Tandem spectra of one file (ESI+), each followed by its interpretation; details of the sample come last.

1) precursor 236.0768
WEAK (0-10%):
56.964; 84.959; 135.066 [C6H7N4+]
STRONG (10-100%):
57.069; 151.061 [C6H7N4O+ (loss of C3H3NO2)]; 179.056 [C7H7N4O2+ (loss of C2H3NO)]; 190.072 [C8H8N5O+ (loss of CH2O2)]; 236.077 [precursor]
Best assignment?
C9H10N5O3+; most likely C9H9N5O3 as [M+H]+. No structure assigned. RT = 420 s.
Chance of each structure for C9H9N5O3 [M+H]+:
  13% Cn1cnc2c(C(=O)NCC(=O)O)ncnc21 (in silico)
  87% other

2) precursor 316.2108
WEAK (0-10%):
56.965; 144.101 [C7H14NO2+]; 164.919; 257.101; 291.003; 316.211 [precursor]
STRONG (10-100%):
60.080 [C3H10N+]; 81.069 [C6H9+]; 85.028 [C4H5O2+]; 102.090 [C5H12NO+]; 109.064 [C7H9O+]; 123.116 [C9H15+]; 137.059 [C8H9O2+]; 211.096
Annotation?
Fragments are those of a acylcarnitine. Mass fits CAR 9:1;O, C16H29NO5, as [M+H]+. The places of the oxygens and of any double bond are not determined. RT = 436 s

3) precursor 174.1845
WEAK (0-10%):
56.964; 58.065 [C3H8N+]; 62.060 [C2H8NO+]; 72.080 [C4H10N+]; 84.959; 130.981; 131.981; 145.997; 146.059; 160.013
STRONG (10-100%):
57.069 [C4H9+]; 100.111 [C6H14N+ (loss of C4H10O)]; 118.122 [C6H16NO+ (loss of C4H8)]; 174.184 [precursor]
Annotation?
C10H24NO+; most likely C10H23NO as [M+H]+. No structure assigned. RT = 446 s.
Chance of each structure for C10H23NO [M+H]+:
  46% 2-(dibutylamino)ethanol, CCCCN(CCO)CCCC
  54% other

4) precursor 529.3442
WEAK (0-10%):
70.064 [C4H8N+]; 107.966; 112.086 [C5H10N3+]; 114.065 [C4H8N3O+]; 116.070 [C5H10NO2+]; 143.116 [C7H15N2O+]; 512.316 [C23H42N7O6+ (loss of NH3)]
STRONG (10-100%):
86.096 [C5H12N+]; 158.092 [C6H12N3O2+]; 171.112 [C8H15N2O2+]; 175.118 [C6H15N4O2+]; 229.128 [C9H17N4O3+]; 284.195 [C14H26N3O3+]; 529.343 [precursor]
What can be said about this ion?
C23H45N8O6+; most likely C23H44N8O6 as [M+H]+. No structure assigned. Class: Polypeptides. RT = 456 s

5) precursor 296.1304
WEAK (0-10%):
56.964; 70.065 [C4H8N+]; 102.970; 128.106 [C7H14NO+]; 135.079 [C9H11O+]; 249.916
STRONG (10-100%):
84.959; 88.075 [C4H10NO+]; 146.071 [C10H10O+•]; 166.044 [C9H10OS+•]; 181.067 [C10H13OS+]; 267.928; 281.107 [C14H19NO3S+•]; 296.130 [precursor]
Annotation?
C15H22NO3S+; most likely C15H21NO3S as [M+H]+. No structure assigned. Class: Benzene and substituted derivatives. RT = 457 s.
Chance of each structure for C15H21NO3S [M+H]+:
  17% CS(=O)c1ccc(C(=O)C(C)(C)N2CCOCC2)cc1 (in silico)
  83% other

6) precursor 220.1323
WEAK (0-10%):
117.069 [C9H9+]
STRONG (10-100%):
135.043 [C8H7O2+ (loss of C5H11N)]; 145.064 [C10H9O+ (loss of C3H9NO)]; 191.093 [C11H13NO2+•]; 220.132 [precursor]
What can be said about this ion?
The ion is C13H18NO2+. RT = 460 s

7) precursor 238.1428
WEAK (0-10%):
117.069 [C9H9+]; 224.063
STRONG (10-100%):
135.043 [C8H7O2+]; 145.064 [C10H9O+ (loss of C3H11NO2)]; 191.093 [C11H13NO2+•]; 220.132 [C13H18NO2+ (loss of H2O)]
Which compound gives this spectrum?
C13H20NO3+; most likely C13H19NO3 as [M+H]+. No structure assigned. Class: Benzodioxoles. RT = 460 s.
Chance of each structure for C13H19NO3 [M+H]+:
  17% 1-(1,3-benzodioxol-5-yl)-2-(ethylamino)butan-1-ol, CCNC(CC)C(O)c1ccc2c(c1)OCO2 (in silico)
  83% other

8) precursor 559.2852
STRONG (10-100%):
70.064 [C4H8N+]; 84.080 [C5H10N+]; 129.101 [C6H13N2O+]; 130.085 [C6H12NO2+]; 147.112 [C6H15N2O2+]; 159.090 [C10H11N2+]; 170.059 [C11H8NO+]; 199.106 [C9H15N2O3+]; 227.101; 288.169 [C16H22N3O2+]; 316.164; 333.190 [C17H25N4O3+]; 413.180; 559.285 [precursor]
Which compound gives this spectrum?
C27H39N6O7+; most likely C27H38N6O7 as [M+H]+. No structure assigned. Class: Polypeptides. RT = 475 s.
Chance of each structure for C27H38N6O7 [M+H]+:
  15% NCCCCC(NC(=O)C(Cc1c[nH]c2ccccc12)NC(=O)C(CCC(=O)O)NC(=O)C1CCCN1)C(=O)O (in silico)
  85% other

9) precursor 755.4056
WEAK (0-10%):
98.060 [C5H8NO+]
STRONG (10-100%):
70.065 [C4H8N+]; 72.080 [C4H10N+]; 126.054 [C6H8NO2+]; 159.091 [C10H11N2+]; 169.133 [C9H17N2O+]; 195.112 [C10H15N2O2+]; 197.128 [C10H17N2O2+]; 227.102 [C11H11N6+]; 324.154; 333.191; 559.284; 656.339; 755.404 [precursor]
Identity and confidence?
C37H55N8O9+; most likely C37H54N8O9 as [M+H]+. No structure assigned. RT = 477 s

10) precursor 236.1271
WEAK (0-10%):
56.964; 58.073; 180.110
STRONG (10-100%):
57.069 [C4H9+]; 84.959; 86.096 [C5H12N+]; 105.069 [C8H9+]; 133.064 [C9H9O+]; 135.043 [C8H7O2+]; 149.022 [C8H5O3+ (loss of C5H13N)]; 161.059 [C10H9O2+ (loss of C3H9NO)]; 163.074 [C10H11O2+ (loss of C3H7NO)]; 191.069 [C11H11O3+ (loss of C2H7N)]; 236.127 [precursor]
Identity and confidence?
C13H18NO3+; most likely C13H17NO3 as [M+H]+. No structure assigned. RT = 490 s.
Chance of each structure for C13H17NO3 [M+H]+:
  49% Dibutylone, CCC(C(=O)c1ccc2c(c1)OCO2)N(C)C
  12% Eutylone, CCNC(CC)C(=O)c1ccc2c(c1)OCO2
  39% other

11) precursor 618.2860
WEAK (0-10%):
136.076; 209.081 [C12H9N4+]; 273.134; 301.129; 447.823; 618.286 [precursor]
STRONG (10-100%):
107.966; 110.071 [C5H8N3+]; 136.086 [C7H10N3+]; 166.060 [C7H8N3O2+]; 181.107 [C8H13N4O+]; 192.076 [C9H10N3O2+]; 209.102 [C9H13N4O2+]; 372.165 [C20H24N2O5+•]
What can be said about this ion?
C28H40N7O9+; most likely C28H39N7O9 as [M+H]+. No structure assigned. Class: Polypeptides. RT = 501 s

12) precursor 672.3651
WEAK (0-10%):
133.060 [C4H9N2O3+]; 214.154 [C10H20N3O2+]; 360.186
STRONG (10-100%):
84.044 [C4H6NO+]; 86.096 [C5H12N+]; 101.070 [C4H9N2O+]; 157.133 [C8H17N2O+]; 185.128 [C9H17N2O2+]; 197.128 [C10H17N2O2+]; 228.133 [C10H18N3O3+]; 230.076; 242.149 [C11H20N3O3+]; 247.103; 313.185
Which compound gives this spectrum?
C28H50N9O10+; most likely C28H49N9O10 as [M+H]+. No structure assigned. Class: Carboxylic acids and derivatives. RT = 507 s

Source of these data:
Source: Homo sapiens
Acquired on: Orbitrap Fusion Lumos
Sample: method: C18 HSS T3, positive mode; extract: cold ethanol protein precipitation; material: plasma (NIST RM 8231 suite); group: suite 3 material A
Dataset: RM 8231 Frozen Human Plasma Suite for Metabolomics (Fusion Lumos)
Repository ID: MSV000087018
